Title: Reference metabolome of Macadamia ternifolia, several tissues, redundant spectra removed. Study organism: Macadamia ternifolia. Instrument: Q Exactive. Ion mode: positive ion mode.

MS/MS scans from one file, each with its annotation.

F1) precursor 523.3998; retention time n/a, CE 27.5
above 25% of base peak: 57.071 [C4H9+],71.086 [C5H11+],81.034 [C5H5O+],81.071 [C6H9+],83.086 [C6H11+],95.086 [C7H11+],193.122 [C12H17O2+],267.159 [C15H23O4+],313.274 [C19H37O3+],505.389 [C31H53O5+ (H2O lost)]
5-25%: 55.055 [C4H7+],57.034 [C3H5O+],67.055 [C5H7+],79.055 [C6H7+],85.102 [C6H13+],91.055 [C7H7+],95.050 [C6H7O+],523.399 [precursor]
Call: Likely formula C31H54O6 ([M+H]+, ion C31H55O6+).

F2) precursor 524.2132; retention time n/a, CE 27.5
above 25% of base peak: 137.060 [C8H9O2+],163.075 [C10H11O2+],175.075 [C11H11O2+],235.096 [C13H15O4+]
5-25%: 73.029 [C3H5O2+],103.055 [C8H7+],131.049 [C9H7O+],161.060 [C10H9O2+],191.070 [C11H11O3+],205.086 [C12H13O3+],253.086 [C16H13O3+],285.112 [C17H17O4+],327.123 [C19H19O5+],341.138 [C20H21O5+],345.133 [C19H21O6+]
below 5%: 203.070,217.086 [C13H13O3+],357.134 [C20H21O6+]
Call: Likely formula C25H30O11 ([M+NH4]+, ion C25H34NO11+).

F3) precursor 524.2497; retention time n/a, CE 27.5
above 25% of base peak: 137.060 [C8H9O2+],163.075 [C10H11O2+],327.159 [C20H23O4+]
5-25%: 85.029 [C4H5O2+],103.055 [C8H7+],131.049 [C9H7O+],133.065 [C9H9O+],135.081 [C9H11O+],151.075 [C9H11O2+],295.133,362.102
below 5%: 69.034 [C4H5O+],97.029 [C5H5O2+],122.036,345.170 [C20H25O5+],347.072,361.092,362.062
Call: Likely formula C26H34O10 ([M+NH4]+, ion C26H38NO10+).

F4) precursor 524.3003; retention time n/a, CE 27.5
above 25% of base peak: 339.289 [C21H39O3+]
5-25%: 55.055 [C4H7+],57.034 [C3H5O+],57.071 [C4H9+],67.055 [C5H7+],69.071 [C5H9+],71.086 [C5H11+],81.071 [C6H9+],83.086 [C6H11+],86.097 [C5H12N+],93.070 [C7H9+],95.086 [C7H11+],97.102 [C7H13+],98.985 [H4O4P+],109.101 [C8H13+],121.102 [C9H13+],184.073 [C5H15NO4P+],185.077
Call: Lipid LPS 18:1 (C24H46NO9P, [M+H]+); chains and positions are not fixed.

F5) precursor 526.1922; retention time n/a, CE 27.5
above 25% of base peak: 145.028 [C9H5O2+],175.039 [C10H7O3+],177.055 [C10H9O3+],207.065 [C11H11O4+]
5-25%: 91.055 [C7H7+],117.034 [C8H5O+],119.049 [C8H7O+],139.039 [C7H7O3+],147.044 [C9H7O2+]
below 5%: 81.071,89.039,111.045,149.060,171.065,179.071
Call: Likely formula C24H28O12 ([M+NH4]+, ion C24H32NO12+).
Chance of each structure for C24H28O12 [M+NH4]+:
COc1cc(O)ccc1OC1OC(COC(=O)C=Cc2cc(OC)c(O)c(OC)c2)C(O)C(O)C1O (in silico): 0.11
COc1cc(OC2OC(COC(=O)C=Cc3cc(OC)c(O)c(OC)c3)C(O)C(O)C2O)ccc1O (in silico): 0.08
other: 0.81

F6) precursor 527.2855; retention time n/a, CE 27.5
above 25% of base peak: 81.071 [C6H9+],91.055 [C7H7+],105.070 [C8H9+],131.086 [C10H11+],143.086 [C11H11+],145.101 [C11H13+],273.185 [C18H25O2+],347.222 [C21H31O4+]
5-25%: 55.055 [C4H7+],61.029 [C2H5O2+],67.055 [C5H7+],79.055 [C6H7+],93.070 [C7H9+],95.086 [C7H11+],117.070 [C9H9+],119.086 [C9H11+],195.117 [C15H15+],255.174 [C18H23O+]
Call: The ion is C27H43O10+.

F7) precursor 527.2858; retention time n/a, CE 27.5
above 25% of base peak: 67.055 [C5H7+],69.034 [C4H5O+],79.055 [C6H7+],81.034 [C5H5O+],81.071 [C6H9+],91.055 [C7H7+],93.070 [C7H9+],105.070 [C8H9+],119.086 [C9H11+],273.185 [C18H25O2+],291.196 [C18H27O3+],365.232 [C21H33O5+]
5-25%: 57.034 [C3H5O+],69.071 [C5H9+],95.050 [C6H7O+],95.086 [C7H11+],97.029 [C5H5O2+],347.221 [C21H31O4+]
Call: The ion is C27H43O10+.

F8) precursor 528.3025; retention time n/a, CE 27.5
above 25% of base peak: 69.071 [C5H9+],89.060 [C4H9O2+],111.117 [C8H15+],129.128 [C8H17O+],199.169 [C12H23O2+],217.180 [C12H25O3+]
5-25%: 55.055 [C4H7+],57.034 [C3H5O+],57.071 [C4H9+],69.034 [C4H5O+],71.050 [C4H7O+],71.086 [C5H11+],73.066 [C4H9O+],85.029 [C4H5O2+],87.045 [C4H7O2+],97.029 [C5H5O2+],115.039 [C5H7O3+],133.050 [C5H9O4+]
Call: Likely formula C23H42O12 ([M+NH4]+, ion C23H46NO12+).

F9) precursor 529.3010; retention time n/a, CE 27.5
above 25% of base peak: 67.055 [C5H7+],81.034 [C5H5O+],81.071 [C6H9+],91.055 [C7H7+],275.201 [C18H27O2+],293.211 [C18H29O3+],349.238 [C21H33O4+],367.248 [C21H35O5+]
5-25%: 55.055 [C4H7+],61.029 [C2H5O2+],69.034 [C4H5O+],69.071 [C5H9+],71.086 [C5H11+],79.055 [C6H7+],93.071 [C7H9+],105.071 [C8H9+],133.101 [C10H13+],529.300 [precursor]
Call: The ion is C27H45O10+.

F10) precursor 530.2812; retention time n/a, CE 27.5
above 25% of base peak: 59.050 [C3H7O+],67.055 [C5H7+],87.045 [C4H7O2+],109.102 [C8H13+],173.117 [C9H17O3+],229.144 [C12H21O4+]
5-25%: 55.055 [C4H7+],57.034 [C3H5O+],71.050 [C4H7O+],79.055 [C6H7+],81.071 [C6H9+],83.086 [C6H11+],97.102 [C7H13+],125.096 [C8H13O+],155.107 [C9H15O2+],193.050 [C10H9O4+],257.139 [C13H21O5+],333.191 [C16H29O7+]
Call: Likely formula C22H40O13 ([M+NH4]+, ion C22H44NO13+).

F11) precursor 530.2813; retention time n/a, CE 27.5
above 25% of base peak: 59.050 [C3H7O+],67.055 [C5H7+],87.045 [C4H7O2+],109.102 [C8H13+],173.117 [C9H17O3+],229.144 [C12H21O4+]
5-25%: 55.055 [C4H7+],57.034 [C3H5O+],71.050 [C4H7O+],81.071 [C6H9+],83.086 [C6H11+],91.055 [C7H7+],125.096 [C8H13O+],257.139 [C13H21O5+],333.191 [C16H29O7+]
below 5%: 81.034 [C5H5O+],97.102 [C7H13+],119.086 [C9H11+]
Call: Likely formula C22H40O13 ([M+NH4]+, ion C22H44NO13+).

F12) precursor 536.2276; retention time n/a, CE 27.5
above 25% of base peak: 76.022 [C2H6NS+],162.022 [C5H8NO3S+],179.049,308.091 [C10H18N3O6S+]
5-25%: 58.996 [C2H3S+],81.034 [C5H5O+],81.071 [C6H9+],83.050 [C5H7O+],83.086 [C6H11+],84.045 [C4H6NO+],95.050 [C6H7O+],116.017 [C4H6NOS+],130.050 [C5H8NO3+],142.033 [C6H8NOS+],144.012 [C5H6NO2S+],193.123 [C12H17O2+],211.133 [C12H19O3+],233.059
Call: Likely formula C22H37N3O10S ([M+H]+, ion C22H38N3O10S+). Likely class: Carboxylic acids and derivatives.

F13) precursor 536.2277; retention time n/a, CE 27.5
above 25% of base peak: 76.022 [C2H6NS+],162.022 [C5H8NO3S+],179.049,308.091 [C10H18N3O6S+]
5-25%: 58.996 [C2H3S+],81.034 [C5H5O+],81.071 [C6H9+],83.050 [C5H7O+],83.086 [C6H11+],84.045 [C4H6NO+],95.050 [C6H7O+],116.017 [C4H6NOS+],130.050 [C5H8NO3+],142.032 [C6H8NOS+],144.012 [C5H6NO2S+],193.122 [C12H17O2+],211.133 [C12H19O3+],233.059
Call: Likely formula C22H37N3O10S ([M+H]+, ion C22H38N3O10S+). Likely class: Carboxylic acids and derivatives.

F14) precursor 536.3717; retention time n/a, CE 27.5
above 25% of base peak: 86.097 [C5H12N+],184.073 [C5H15NO4P+]
5-25%: 60.082 [C3H10N+],125.000 [C2H6O4P+]
below 5%: 71.074,98.985,104.108,536.372 [precursor]
Call: LPC 19:1, C27H54NO7P, [M+H]+; lysophosphatidylcholine by its class-specific fragments.

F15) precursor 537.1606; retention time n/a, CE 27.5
above 25% of base peak: 360.084 [C18H16O8+•],375.107 [C19H19O8+]
5-25%: 302.042,317.066 [C16H13O7+],345.061 [C17H13O8+],537.160 [precursor]
below 5%: 165.055,330.037,359.076
Call: Likely formula C25H28O13 ([M+H]+, ion C25H29O13+). Likely class: Flavonoids.

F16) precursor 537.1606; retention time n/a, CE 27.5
above 25% of base peak: 375.108 [C19H19O8+]
5-25%: 85.029 [C4H5O2+],167.034 [C8H7O4+],345.060,360.084 [C18H16O8+•]
below 5%: 67.055,69.034,70.066,81.071,97.029,121.101,137.060,167.071,299.058,314.042,317.067 [C16H13O7+],329.065 [C17H13O7+],359.077 [C18H15O8+]
Call: Likely formula C25H28O13 ([M+H]+, ion C25H29O13+). Likely class: Flavonoids.

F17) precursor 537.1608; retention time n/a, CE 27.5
above 25% of base peak: 375.107 [C19H19O8+]
5-25%: 314.078 [C17H14O6+•],345.061 [C17H13O8+],359.076 [C18H15O8+],360.084 [C18H16O8+•]
below 5%: 271.060,285.040 [C15H9O6+],317.066 [C16H13O7+],329.066 [C17H13O7+],342.073,537.159 [precursor]
Call: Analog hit: Centaurein | COc1ccc(-c2oc3cc(OC4OC(CO)C(O)C(O)C4O)c(OC)c(O)c3c(=O)c2OC)cc1O | [M+H]+ | delta +14.0157 | +CH2. So [M+H]+ of C25H28O13. Probably one more CH2 (methylated form or homolog); the site is not known. The formula is firmer than the structure.

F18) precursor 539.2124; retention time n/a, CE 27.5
above 25% of base peak: 359.149 [C20H23O6+],377.159 [C20H25O7+]
5-25%: 153.018 [C7H5O4+],205.050 [C11H9O4+],289.108 [C16H17O5+],317.138 [C18H21O5+],331.154 [C19H23O5+],341.139 [C20H21O5+]
below 5%: 70.066,79.055,81.071,91.055,93.071,179.034,192.042,231.066 [C13H11O4+],305.139,377.092
Call: Likely formula C26H34O12 ([M+H]+, ion C26H35O12+).

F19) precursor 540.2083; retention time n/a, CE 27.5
above 25% of base peak: 69.034 [C4H5O+],91.055 [C7H7+],97.029 [C5H5O2+],107.050 [C7H7O+],115.039 [C5H7O3+],133.050 [C5H9O4+],137.060 [C8H9O2+]
5-25%: 57.034 [C3H5O+],67.055 [C5H7+],79.055 [C6H7+],81.071 [C6H9+],85.029 [C4H5O2+],87.045 [C4H7O2+],105.070 [C8H9+],109.102 [C8H13+],131.050 [C9H7O+],181.087 [C10H13O3+],229.086 [C14H13O3+]
Call: Likely formula C25H30O12 ([M+NH4]+, ion C25H34NO12+). Likely class: Benzene and substituted derivatives.

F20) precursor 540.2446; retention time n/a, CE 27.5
above 25% of base peak: 177.091 [C11H13O2+],193.086 [C11H13O3+]
5-25%: 105.070 [C8H9+],133.065 [C9H9O+],151.076 [C9H11O2+],161.060 [C10H9O2+],167.071 [C9H11O3+],181.086 [C10H13O3+],221.117 [C13H17O3+],361.165 [C20H25O6+]
below 5%: 73.029,91.055,117.070,162.068,163.076,175.076,189.091 [C12H13O2+],195.101
Call: Likely formula C26H34O11 ([M+NH4]+, ion C26H38NO11+).
Chance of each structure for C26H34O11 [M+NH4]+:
COc1cc(C2Oc3c(OC)cc(CCCO)cc3C2COC2OCC(O)C(O)C2O)cc(OC)c1O (in silico): 0.08
COc1cc(C2Oc3c(OC)cc(CCCOC4OCC(O)C(O)C4O)cc3C2CO)cc(OC)c1O (in silico): 0.03
other: 0.89

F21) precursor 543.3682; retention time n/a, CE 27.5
above 25% of base peak: 67.055 [C5H7+],79.055 [C6H7+],81.071 [C6H9+],91.055 [C7H7+],93.070 [C7H9+],95.086 [C7H11+],107.086 [C8H11+],135.117 [C10H15+],145.101 [C11H13+],163.112 [C11H15O+],227.128 [C12H19O4+],543.369 [precursor]
5-25%: 55.055 [C4H7+],69.071 [C5H9+],105.070 [C8H9+],117.070 [C9H9+],119.086 [C9H11+],121.101 [C9H13+]
Call: The ion is C33H51O6+.

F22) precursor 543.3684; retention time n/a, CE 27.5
above 25% of base peak: 67.055 [C5H7+],79.055 [C6H7+],81.071 [C6H9+],93.070 [C7H9+],95.086 [C7H11+],107.086 [C8H11+],135.117 [C10H15+],163.112 [C11H15O+],227.128 [C12H19O4+],543.369 [precursor]
5-25%: 55.055 [C4H7+],91.055 [C7H7+],105.070 [C8H9+],117.070 [C9H9+],119.086 [C9H11+],121.101 [C9H13+],133.101 [C10H13+],145.101 [C11H13+]
Call: The ion is C33H51O6+.

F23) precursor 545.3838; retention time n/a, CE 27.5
above 25% of base peak: 67.055 [C5H7+],79.055 [C6H7+],81.071 [C6H9+],93.070 [C7H9+],95.086 [C7H11+],527.373 [C33H51O5+ (H2O lost)],545.384 [precursor]
5-25%: 55.055 [C4H7+],81.034 [C5H5O+],91.055 [C7H7+],95.050 [C6H7O+],97.102 [C7H13+],105.070 [C8H9+],107.086 [C8H11+],119.086 [C9H11+],131.086 [C10H11+],267.159 [C15H23O4+],335.259 [C21H35O3+]
Call: The ion is C33H53O6+.

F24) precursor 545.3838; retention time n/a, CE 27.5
above 25% of base peak: 55.055 [C4H7+],67.055 [C5H7+],79.055 [C6H7+],81.071 [C6H9+],93.070 [C7H9+],95.086 [C7H11+],527.374 [C33H51O5+ (H2O lost)],545.384 [precursor]
5-25%: 81.034 [C5H5O+],91.055 [C7H7+],95.050 [C6H7O+],105.070 [C8H9+],107.086 [C8H11+],109.102 [C8H13+],119.086 [C9H11+],131.086 [C10H11+],227.128 [C12H19O4+],267.159 [C15H23O4+]
Call: The ion is C33H53O6+.

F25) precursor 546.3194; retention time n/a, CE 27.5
above 25% of base peak: 405.300 [C25H41O4+]
5-25%: 67.055 [C5H7+],69.071 [C5H9+],81.071 [C6H9+],93.071 [C7H9+],95.086 [C7H11+],105.070 [C8H9+],107.086 [C8H11+],119.086 [C9H11+],123.081 [C8H11O+],133.102 [C10H13+],135.081 [C9H11O+],175.148 [C13H19+],179.143 [C12H19O+],289.216 [C19H29O2+],331.263 [C22H35O2+],349.275 [C22H37O3+]
below 5%: 503.278 [C25H44O8P+ (C2H5N lost)]
Call: The ion is C27H49NO8P+. Likely class: Glycerophospholipids.

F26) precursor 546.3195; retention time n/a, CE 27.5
above 25% of base peak: 405.300 [C25H41O4+]
5-25%: 55.055 [C4H7+],67.055 [C5H7+],69.071 [C5H9+],81.071 [C6H9+],93.070 [C7H9+],95.086 [C7H11+],105.070 [C8H9+],107.086 [C8H11+],109.065 [C7H9O+],119.086 [C9H11+],123.081 [C8H11O+],133.101 [C10H13+],135.081 [C9H11O+],179.143 [C12H19O+],331.263 [C22H35O2+],349.274 [C22H37O3+],387.290 [C25H39O3+]
Call: The ion is C27H49NO8P+. Likely class: Glycerophospholipids.

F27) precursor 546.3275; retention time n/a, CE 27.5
above 25% of base peak: 275.201 [C18H27O2+],349.237 [C21H33O4+],367.248 [C21H35O5+]
5-25%: 67.055 [C5H7+],69.071 [C5H9+],79.055 [C6H7+],81.071 [C6H9+],91.055 [C7H7+],93.071 [C7H9+],95.086 [C7H11+],105.070 [C8H9+],107.086 [C8H11+],119.086 [C9H11+],131.086 [C10H11+],133.102 [C10H13+],257.191 [C18H25O+],293.211 [C18H29O3+],437.253 [C24H37O7+]
Call: Likely formula C27H44O10 ([M+NH4]+, ion C27H48NO10+). Likely class: Fatty Acyls.

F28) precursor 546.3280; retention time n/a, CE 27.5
above 25% of base peak: 275.201 [C18H27O2+],349.238 [C21H33O4+]
5-25%: 55.055 [C4H7+],67.055 [C5H7+],69.071 [C5H9+],79.055 [C6H7+],81.071 [C6H9+],91.055 [C7H7+],93.070 [C7H9+],95.086 [C7H11+],105.071 [C8H9+],107.086 [C8H11+],119.086 [C9H11+],131.086 [C10H11+],133.101 [C10H13+],145.101 [C11H13+],147.117 [C11H15+],235.170 [C15H23O2+]
Call: Likely formula C27H44O10 ([M+NH4]+, ion C27H48NO10+). Likely class: Fatty Acyls.

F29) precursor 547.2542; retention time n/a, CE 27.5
above 25% of base peak: 145.028 [C9H5O2+],177.055 [C10H9O3+]
5-25%: 117.034 [C8H5O+],133.101 [C10H13+],137.096 [C9H13O+],149.060 [C9H9O2+],184.073,339.107
below 5%: 67.055,81.034,81.070,85.029 [C4H5O2+],89.039,91.055,105.071,107.086 [C8H11+],109.102,191.143 [C13H19O+]
Call: The ion is C29H39O10+.
